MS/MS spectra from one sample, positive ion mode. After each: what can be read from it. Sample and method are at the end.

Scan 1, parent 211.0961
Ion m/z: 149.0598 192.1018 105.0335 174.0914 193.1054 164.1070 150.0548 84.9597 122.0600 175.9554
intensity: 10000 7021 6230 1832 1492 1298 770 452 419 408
Ion C11H15O4+, likely [M+H]+ of C11H14O4; structure open. Eluted at 203 s.
Structure candidates for C11H14O4 [M+H]+, most likely first: 2-(2-Hydroxyethoxy)ethyl benzoate, O=C(OCCOCCO)c1ccccc1 0.21 | something else 0.79
Assigned peaks: 149.0598 C9H9O2+ loss of C2H6O2 | 105.0335 C7H5O+

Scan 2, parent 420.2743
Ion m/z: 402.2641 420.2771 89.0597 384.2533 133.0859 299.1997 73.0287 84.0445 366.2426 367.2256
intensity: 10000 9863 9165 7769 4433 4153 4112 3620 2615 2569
Ion C24H38NO5+, likely [M+H]+ of C24H37NO5; structure open. Eluted at 219 s.
Assigned peaks: 420.2771 C24H38NO5+ precursor | 402.2641 C24H36NO4+ loss of H2O | 384.2533 C24H34NO3+ loss of 2 H2O | 367.2256 C24H31O3+ loss of 2 H2O + NH3 | 366.2426 C24H32NO2+ loss of 3 H2O | 299.1997 C20H27O2+ | 84.0445 C4H6NO+ | 73.0287 C3H5O2+

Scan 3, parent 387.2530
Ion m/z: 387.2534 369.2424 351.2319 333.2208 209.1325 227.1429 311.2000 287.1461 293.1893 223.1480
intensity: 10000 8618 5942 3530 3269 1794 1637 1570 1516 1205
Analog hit: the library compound | CC(CCC(=O)O)C1CCC2C3C(=O)CC4CC(=O)CCC4(C)C3CCC12C | [M+H]+ | delta -2.0157 | -H2. Ion C24H35O4+, neutral C24H34O4. The link is tentative. Eluted at 250 s.
Assigned peaks: 387.2534 C24H35O4+ precursor | 369.2424 C24H33O3+ loss of H2O | 351.2319 C24H31O2+ loss of 2 H2O | 333.2208 C24H29O+ loss of 3 H2O | 311.2000 C21H27O2+ loss of C3H8O2 | 293.1893 C21H25O+ loss of C3H10O3 | 227.1429 C16H19O+ | 223.1480 C17H19+ | 209.1325 C16H17+

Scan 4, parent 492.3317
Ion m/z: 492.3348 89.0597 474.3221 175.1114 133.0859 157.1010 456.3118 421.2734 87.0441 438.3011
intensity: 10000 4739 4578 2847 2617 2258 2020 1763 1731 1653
Composition C28H46NO6+; not identified further. Eluted at 258 s.
Assigned peaks: 492.3348 C28H46NO6+ precursor | 474.3221 C28H44NO5+ loss of H2O | 456.3118 C28H42NO4+ loss of 2 H2O | 438.3011 C28H40NO3+ loss of 3 H2O | 421.2734 C28H37O3+ loss of H9NO3 | 175.1114 C12H15O+ | 157.1010 C12H13+ | 87.0441 C4H7O2+

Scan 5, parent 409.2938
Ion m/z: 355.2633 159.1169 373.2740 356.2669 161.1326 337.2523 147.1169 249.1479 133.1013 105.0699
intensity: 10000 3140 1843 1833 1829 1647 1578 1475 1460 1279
Ion C24H41O5+, likely [M+H]+ of C24H40O5; structure open. Eluted at 260 s.
Structure candidates for C24H40O5 [M+H]+, most likely first: Muricholic acid, CC(CCC(=O)O)C1CCC2C3C(O)C(O)C4CC(O)CCC4(C)C3CCC12C 0.20 | 3beta,5alpha,6beta-Trihydroxycholan-24-oic Acid, CC(CCC(=O)O)C1CCC2C3CC(O)C4(O)CC(O)CCC4(C)C3CCC12C 0.07 | 3a,4b,7a-trihydroxy-5b-cholanoic acid, CC(CCC(=O)O)C1CCC2C3C(O)CC4C(O)C(O)CCC4(C)C3CCC12C 0.05 | CC(CCC(=O)O)C1CCC2C3C(O)CC4(O)CC(O)CCC4(C)C3CCC12C 0.03 | something else 0.65
Assigned peaks: 373.2740 C24H37O3+ loss of 2 H2O | 355.2633 C24H35O2+ loss of 3 H2O | 337.2523 C24H33O+ loss of H8O4 | 249.1479 C15H21O3+ | 161.1326 C12H17+ | 159.1169 C12H15+ | 147.1169 C11H15+ | 105.0699 C8H9+

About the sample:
Sample origin: Homo sapiens
Mass spectrometer: Q Exactive
Study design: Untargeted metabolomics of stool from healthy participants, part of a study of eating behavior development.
Method: C18 RP-UHPLC, Q Exactive, positive mode
Clinical group: healthy
Extract: ethanol-water (9:1)
Material: stool
Dataset: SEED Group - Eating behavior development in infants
